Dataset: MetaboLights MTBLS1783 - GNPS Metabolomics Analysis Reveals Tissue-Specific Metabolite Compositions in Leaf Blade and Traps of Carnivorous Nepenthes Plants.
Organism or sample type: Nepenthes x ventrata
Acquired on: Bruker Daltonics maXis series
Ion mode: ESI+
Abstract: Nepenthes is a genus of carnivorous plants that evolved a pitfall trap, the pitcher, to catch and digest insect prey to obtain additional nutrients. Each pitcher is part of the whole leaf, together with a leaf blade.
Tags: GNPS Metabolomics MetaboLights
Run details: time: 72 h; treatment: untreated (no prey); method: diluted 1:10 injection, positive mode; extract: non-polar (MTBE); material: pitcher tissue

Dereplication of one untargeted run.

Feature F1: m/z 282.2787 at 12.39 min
55.0544 96 C4H7+
57.0699 98 C4H9+
67.0539 20 C5H7+
69.0697 100 C5H9+
71.0858 77 C5H11+
72.0446 18
79.0533 25 C6H7+
81.0700 58 C6H9+
83.0856 88 C6H11+
84.0832 19
85.1022 26 C6H13+
86.0606 27 C4H8NO+
86.0957 17
95.0857 58 C7H11+
97.0639 23 C6H9O+
97.1011 60 C7H13+
98.1048 20
100.0753 33 C5H10NO+
101.0798 16
107.0870 23
109.1005 16 C8H13+
111.0809 29 C7H11O+
111.1151 43
114.0915 41 C6H12NO+
121.1017 26 C9H13+
123.1155 20 C9H15+
125.0954 17 C8H13O+
135.1169 23 C10H15+
139.1120 25 C9H15O+
142.1219 21 C8H16NO+
149.1310 30 C11H17+
156.1395 24
198.1851 15
212.2022 17
248.2453 19
282.2790 59 C18H36NO+ precursor
-> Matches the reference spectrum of FA 18:1 amide: C18H35NO, ion [M+H]+. Belongs to fatty acid amide.

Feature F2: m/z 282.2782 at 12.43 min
55.0178 9 C3H3O+
55.0543 62 C4H7+
57.0331 8 C3H5O+
57.0700 100 C4H9+
67.0548 10 C5H7+
69.0699 82 C5H9+
71.0858 48 C5H11+
79.0538 13 C6H7+
81.0699 28 C6H9+
83.0856 82 C6H11+
85.1012 25 C6H13+
86.0604 12 C4H8NO+
93.0700 22 C7H9+
95.0854 23 C7H11+
97.0654 17 C6H9O+
97.1013 48 C7H13+
100.0747 32 C5H10NO+
107.0852 11 C8H11+
109.1012 14 C8H13+
111.0800 15 C7H11O+
111.1162 39 C8H15+
114.0904 30 C6H12NO+
121.1009 23 C9H13+
123.1168 11 C9H15+
125.0957 10 C8H13O+
125.1321 17 C9H17+
128.1076 18 C7H14NO+
135.1162 24 C10H15+
139.1110 16 C9H15O+
149.1319 21 C11H17+
156.1382 9 C9H18NO+
177.1626 8
184.1691 8 C11H22NO+ (C7H14 lost)
247.2407 8 C18H31+ (H2O + NH3 lost)
265.2517 9 C18H33O+ (NH3 lost)
282.2779 19 C18H36NO+ precursor
-> The ion is C18H36NO+. Likely class: Fatty Acyls. Possibly formed in the source. Estimated probability 0.98.

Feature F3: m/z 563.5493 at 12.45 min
45.0336 4 C2H5O+
57.0708 6 C4H9+
57.8947 4
69.0696 6 C5H9+
71.0854 5 C5H11+
83.0480 4 C5H7O+
83.0859 7 C6H11+
85.0655 3
85.1001 6 C6H13+
89.0596 3
93.0702 7 C7H9+
97.0625 8
97.1001 10 C7H13+
109.1031 7
111.1180 9
112.1183 4
114.0926 4
121.0995 5
125.0934 4
125.1334 4
135.1175 9 C10H15+
137.1317 4 C10H17+
149.1322 4
151.1459 3
151.1605 4
153.1259 7 C10H17O+
158.1602 3
164.9198 3
165.1614 5
207.2118 4
235.9617 4
247.2465 4
265.2527 7 C18H33O+
282.2786 100 C18H36NO+
283.2816 17
420.2433 3
-> The ion is C36H71N2O2+. Likely class: Fatty Acyls. Estimated probability 1.00.

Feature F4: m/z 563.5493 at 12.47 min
55.0165 3
55.0539 3
57.0735 5
67.0562 6
69.0699 9 C5H9+
72.0429 3
77.0397 3
81.0709 4 C6H9+
83.0859 15 C6H11+
85.1014 3
86.0593 5 C4H8NO+
93.0690 4
95.0855 12 C7H11+
97.0652 5 C6H9O+
97.1004 24 C7H13+
98.1028 3
100.0757 7 C5H10NO+
111.0780 4
114.0911 6 C6H12NO+
121.0998 3
125.0955 10 C8H13O+
125.1302 6
128.1061 6 C7H14NO+
135.1175 10 C10H15+
142.1218 6 C8H16NO+
149.1327 5 C11H17+
153.1245 3
156.1365 3
163.1467 4
184.1674 4
245.2606 4
247.2411 8 C18H31+
265.2502 7 C18H33O+
282.2785 100 C18H36NO+
283.2815 30
494.1789 2
-> The ion is C36H71N2O2+. Likely class: Fatty Acyls. Estimated probability 1.00.

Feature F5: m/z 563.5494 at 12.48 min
57.0705 8 C4H9+
69.0697 5 C5H9+
71.0861 9 C5H11+
81.0691 3
83.0848 13 C6H11+
86.0578 2
95.0850 9 C7H11+
97.1010 10 C7H13+
100.0751 9 C5H10NO+
107.0859 5 C8H11+
109.1008 7 C8H13+
111.0802 7 C7H11O+
111.1169 6 C8H15+
114.0901 8 C6H12NO+
115.0971 2
123.1159 2
125.0959 3
125.1311 6 C9H17+
135.1151 4
140.1110 2
149.1339 5
153.1343 2
177.1977 2
226.2177 4 C14H28NO+
247.2416 7 C18H31+
265.2531 11 C18H33O+
282.2791 100 C18H36NO+
283.2817 15
-> The ion is C36H71N2O2+. Likely class: Fatty Acyls. Estimated probability 1.00.

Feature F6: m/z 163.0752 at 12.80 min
45.0337 100 C2H5O+
51.0221 10 C4H3+
57.0517 13
57.0697 29
62.9868 8
77.0371 10
105.0337 60 C7H5O+ (C3H6O lost)
106.0418 8
119.0842 8 C9H11+ (CO2 lost)
163.0764 26 C10H11O2+ precursor
-> The ion is C10H11O2+. Estimated probability 1.00.

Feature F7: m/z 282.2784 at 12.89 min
55.0542 48 C4H7+
57.0695 100 C4H9+
69.0693 43 C5H9+
71.0843 29 C5H11+
72.0432 11 C3H6NO+
72.0898 12
79.0536 8 C6H7+
81.0702 14 C6H9+
82.0713 9
83.0861 49 C6H11+
84.0892 10
85.1017 19 C6H13+
86.0601 12 C4H8NO+
95.0865 21 C7H11+
97.0651 23 C6H9O+
97.1010 33 C7H13+
98.1062 9
99.0797 9
100.0763 18 C5H10NO+
107.0868 19
109.1006 22 C8H13+
111.0810 27 C7H11O+
111.1179 23 C8H15+
114.0908 16 C6H12NO+
121.1009 30 C9H13+
125.0983 9
125.1309 19
128.1055 23 C7H14NO+
135.1149 27
136.1178 9
142.1229 12 C8H16NO+
149.1335 16 C11H17+
157.1405 8
165.1621 8
247.2431 11 C18H31+ (H2O + NH3 lost)
282.2793 20 C18H36NO+ precursor
-> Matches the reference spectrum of FA 18:1 amide: C18H35NO, ion [M+H]+.

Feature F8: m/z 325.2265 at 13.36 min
57.0710 6 C4H9+
80.9709 9
84.0811 9 C5H10N+
86.0960 51 C5H12N+
91.0538 100 C7H7+
92.0587 6
98.9838 24
116.9946 10
122.0836 11 C7H10N2+•
127.0558 11
149.1285 6
163.1169 11
166.0483 9
188.9335 7
233.1656 25 C14H21N2O+ (C7H8 lost)
325.2233 16 C21H29N2O+ precursor
-> Denatonium, CC[N+](CC)(CC(=O)Nc1c(C)cccc1C)Cc1ccccc1 or a close isomer (C21H29N2O, [M]+). Likely class: Carboxylic acids and derivatives. Estimated probability 0.91.
Candidates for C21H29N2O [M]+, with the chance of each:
- Denatonium, CC[N+](CC)(CC(=O)Nc1c(C)cccc1C)Cc1ccccc1: 43%
- none of these: 57%
